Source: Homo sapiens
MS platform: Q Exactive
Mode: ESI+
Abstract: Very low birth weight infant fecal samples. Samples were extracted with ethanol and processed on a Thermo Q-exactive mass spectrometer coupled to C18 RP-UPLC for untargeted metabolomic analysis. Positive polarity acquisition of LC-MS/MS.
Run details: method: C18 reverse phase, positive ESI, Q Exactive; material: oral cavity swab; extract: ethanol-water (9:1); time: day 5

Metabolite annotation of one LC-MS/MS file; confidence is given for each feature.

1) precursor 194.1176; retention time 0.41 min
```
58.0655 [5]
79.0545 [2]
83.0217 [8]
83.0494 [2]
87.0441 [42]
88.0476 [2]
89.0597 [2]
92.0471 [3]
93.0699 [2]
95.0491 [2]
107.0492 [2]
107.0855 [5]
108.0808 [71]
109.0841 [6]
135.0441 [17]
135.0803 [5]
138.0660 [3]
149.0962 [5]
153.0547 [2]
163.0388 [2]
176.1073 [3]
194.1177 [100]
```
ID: Ion formula C11H16NO2+; adduct and structure open.
Fragment ions: 194.1177 = C11H16NO2+ (precursor); 176.1073 = C11H14NO+; 135.0441 = C8H7O2+; 108.0808 = C7H10N+; 107.0855 = C8H11+; 87.0441 = C4H7O2+; 58.0655 = C3H8N+

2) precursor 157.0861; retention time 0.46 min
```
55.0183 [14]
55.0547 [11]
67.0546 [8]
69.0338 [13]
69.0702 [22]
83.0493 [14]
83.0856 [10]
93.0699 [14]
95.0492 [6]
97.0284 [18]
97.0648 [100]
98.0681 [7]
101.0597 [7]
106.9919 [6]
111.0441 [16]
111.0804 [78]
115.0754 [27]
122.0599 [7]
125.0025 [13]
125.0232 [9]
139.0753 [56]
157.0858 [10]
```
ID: Ion formula C8H13O3+; adduct and structure open.
Fragment ions: 157.0858 = C8H13O3+ (precursor); 139.0753 = C8H11O2+; 115.0754 = C6H11O2+; 111.0804 = C7H11O+; 111.0441 = C6H7O2+; 101.0597 = C5H9O2+; 97.0648 = C6H9O+; 97.0284 = C5H5O2+; 95.0492 = C6H7O+; 93.0699 = C7H9+; 83.0856 = C6H11+; 83.0493 = C5H7O+; 69.0702 = C5H9+; 69.0338 = C4H5O+; 67.0546 = C5H7+; 55.0547 = C4H7+; 55.0183 = C3H3O+

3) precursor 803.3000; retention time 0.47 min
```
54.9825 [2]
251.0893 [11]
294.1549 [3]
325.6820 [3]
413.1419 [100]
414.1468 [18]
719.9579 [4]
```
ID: No confident match or formula.

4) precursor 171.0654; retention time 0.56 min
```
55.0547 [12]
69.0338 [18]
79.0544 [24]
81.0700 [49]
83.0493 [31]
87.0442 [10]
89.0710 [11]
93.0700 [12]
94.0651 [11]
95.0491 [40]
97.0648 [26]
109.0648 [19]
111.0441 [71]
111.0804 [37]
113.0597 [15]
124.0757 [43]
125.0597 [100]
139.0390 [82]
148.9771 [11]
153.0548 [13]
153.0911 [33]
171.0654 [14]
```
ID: Ion formula C8H11O4+; adduct and structure open. Possibly formed in the source.
Fragment ions: 171.0654 = C8H11O4+ (precursor); 153.0548 = C8H9O3+; 139.0390 = C7H7O3+; 125.0597 = C7H9O2+; 113.0597 = C6H9O2+; 111.0441 = C6H7O2+; 109.0648 = C7H9O+; 97.0648 = C6H9O+; 95.0491 = C6H7O+; 93.0700 = C7H9+; 87.0442 = C4H7O2+; 83.0493 = C5H7O+; 81.0700 = C6H9+; 79.0544 = C6H7+; 69.0338 = C4H5O+; 55.0547 = C4H7+

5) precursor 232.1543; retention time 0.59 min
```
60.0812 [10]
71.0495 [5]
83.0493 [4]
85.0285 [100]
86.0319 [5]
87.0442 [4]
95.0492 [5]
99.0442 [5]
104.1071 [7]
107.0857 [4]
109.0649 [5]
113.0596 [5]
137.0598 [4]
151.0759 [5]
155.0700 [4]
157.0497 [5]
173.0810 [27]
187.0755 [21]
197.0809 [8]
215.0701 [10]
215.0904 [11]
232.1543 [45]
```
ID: Lipid: CAR 4:0 (C11H21NO4, [M+H]+).
Fragment ions: 232.1543 = C11H22NO4+ (precursor); 173.0810 = C8H13O4+; 155.0700 = C8H11O3+; 151.0759 = C9H11O2+; 137.0598 = C8H9O2+; 113.0596 = C6H9O2+; 109.0649 = C7H9O+; 107.0857 = C8H11+; 104.1071 = C5H14NO+; 99.0442 = C5H7O2+; 95.0492 = C6H7O+; 87.0442 = C4H7O2+; 85.0285 = C4H5O2+; 83.0493 = C5H7O+; 71.0495 = C4H7O+; 60.0812 = C3H10N+
